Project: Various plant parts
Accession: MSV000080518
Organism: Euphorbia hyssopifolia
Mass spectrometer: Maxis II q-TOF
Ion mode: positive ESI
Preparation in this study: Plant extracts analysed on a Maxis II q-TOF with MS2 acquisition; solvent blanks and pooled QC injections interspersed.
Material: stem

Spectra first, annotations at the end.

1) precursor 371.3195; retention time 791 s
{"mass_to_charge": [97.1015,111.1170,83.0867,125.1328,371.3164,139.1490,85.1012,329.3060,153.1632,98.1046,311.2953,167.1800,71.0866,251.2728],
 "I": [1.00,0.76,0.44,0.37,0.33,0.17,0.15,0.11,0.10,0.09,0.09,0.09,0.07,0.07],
 "label": ["C7H13+","C8H15+","","C9H17+","C22H43O4+ precursor","C10H19+","C6H13+","C20H41O3+ (C2H2O lost)","C11H21+","","C20H39O2+ (C2H4O2 lost)","C12H23+","","C18H35+"]}
2) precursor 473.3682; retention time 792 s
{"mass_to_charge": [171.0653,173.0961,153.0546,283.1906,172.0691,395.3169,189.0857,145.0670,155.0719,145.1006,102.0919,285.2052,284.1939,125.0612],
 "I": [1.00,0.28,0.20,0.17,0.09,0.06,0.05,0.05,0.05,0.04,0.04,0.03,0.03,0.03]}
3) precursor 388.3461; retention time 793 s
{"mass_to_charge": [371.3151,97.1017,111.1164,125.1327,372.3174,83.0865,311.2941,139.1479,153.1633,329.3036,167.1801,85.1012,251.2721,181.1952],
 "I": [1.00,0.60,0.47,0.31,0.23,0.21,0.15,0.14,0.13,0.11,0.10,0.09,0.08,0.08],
 "label": ["C22H43O4+ (NH3 lost)","C7H13+","C8H15+","C9H17+","","C6H11+","C20H39O2+ (C2H7NO2 lost)","C10H19+","C11H21+","C20H41O3+ (C2H5NO lost)","C12H23+","C6H13+","C18H35+","C13H25+"]}
4) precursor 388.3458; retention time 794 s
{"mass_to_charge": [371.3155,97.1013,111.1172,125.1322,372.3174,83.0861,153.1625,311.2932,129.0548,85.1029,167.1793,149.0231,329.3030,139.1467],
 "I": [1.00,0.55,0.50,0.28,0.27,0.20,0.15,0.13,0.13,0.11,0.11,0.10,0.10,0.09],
 "label": ["C22H43O4+ (NH3 lost)","C7H13+","C8H15+","C9H17+","","C6H11+","","C20H39O2+ (C2H7NO2 lost)","C6H9O3+","","C12H23+","","",""]}
5) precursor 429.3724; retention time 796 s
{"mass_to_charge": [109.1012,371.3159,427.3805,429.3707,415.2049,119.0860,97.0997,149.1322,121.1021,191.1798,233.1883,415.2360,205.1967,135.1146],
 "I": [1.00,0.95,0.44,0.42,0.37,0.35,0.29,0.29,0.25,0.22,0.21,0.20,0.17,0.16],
 "label": ["C8H13+","C22H43O4+ (C2H6N2 lost)","","C24H49N2O4+ precursor","","C9H11+","","","","C14H23+","","","",""]}
6) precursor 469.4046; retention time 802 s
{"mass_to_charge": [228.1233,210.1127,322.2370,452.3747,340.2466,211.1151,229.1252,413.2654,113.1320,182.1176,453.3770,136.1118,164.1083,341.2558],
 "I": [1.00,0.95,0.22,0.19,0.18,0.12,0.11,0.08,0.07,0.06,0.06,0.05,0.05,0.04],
 "label": ["C11H18NO4+","C11H16NO3+","","C27H50NO4+ (NH3 lost)","C19H34NO4+","","","","C8H17+","C10H16NO2+","","C9H14N+","",""]}
7) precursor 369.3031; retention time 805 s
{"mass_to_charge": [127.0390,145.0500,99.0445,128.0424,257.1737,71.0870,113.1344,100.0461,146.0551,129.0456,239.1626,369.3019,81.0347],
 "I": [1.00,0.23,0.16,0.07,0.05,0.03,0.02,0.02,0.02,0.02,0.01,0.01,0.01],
 "label": ["C6H7O3+","C6H9O4+","C5H7O2+","","C14H25O4+","","","","","","","C22H41O4+ precursor",""]}
8) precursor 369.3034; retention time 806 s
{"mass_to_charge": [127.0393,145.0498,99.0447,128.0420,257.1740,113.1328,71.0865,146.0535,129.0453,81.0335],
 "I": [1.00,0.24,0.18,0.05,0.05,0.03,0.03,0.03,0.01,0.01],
 "label": ["C6H7O3+","C6H9O4+","C5H7O2+","","C14H25O4+","","","","",""]}

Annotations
1 (371.3195): Ion C22H43O4+, likely [M+H]+ of C22H42O4; structure open.
2 (473.3682): Unknown.
3 (388.3461): Ion C22H46NO4+, likely [M+NH4]+ of C22H42O4; structure open.
4 (388.3458): Ion C22H46NO4+, likely [M+NH4]+ of C22H42O4; structure open.
5 (429.3724): Ion formula C24H49N2O4+; adduct and structure open. Another ion of the same compound would help confirm this.
6 (469.4046): Ion C27H53N2O4+, likely [M+NH4]+ of C27H49NO4; structure open.
7 (369.3031): Ion C22H41O4+, likely [M+H]+ of C22H40O4; structure open. Likely class: Fatty Acyls.
8 (369.3034): Ion C22H41O4+, likely [M+H]+ of C22H40O4; structure open. Likely class: Fatty Acyls.
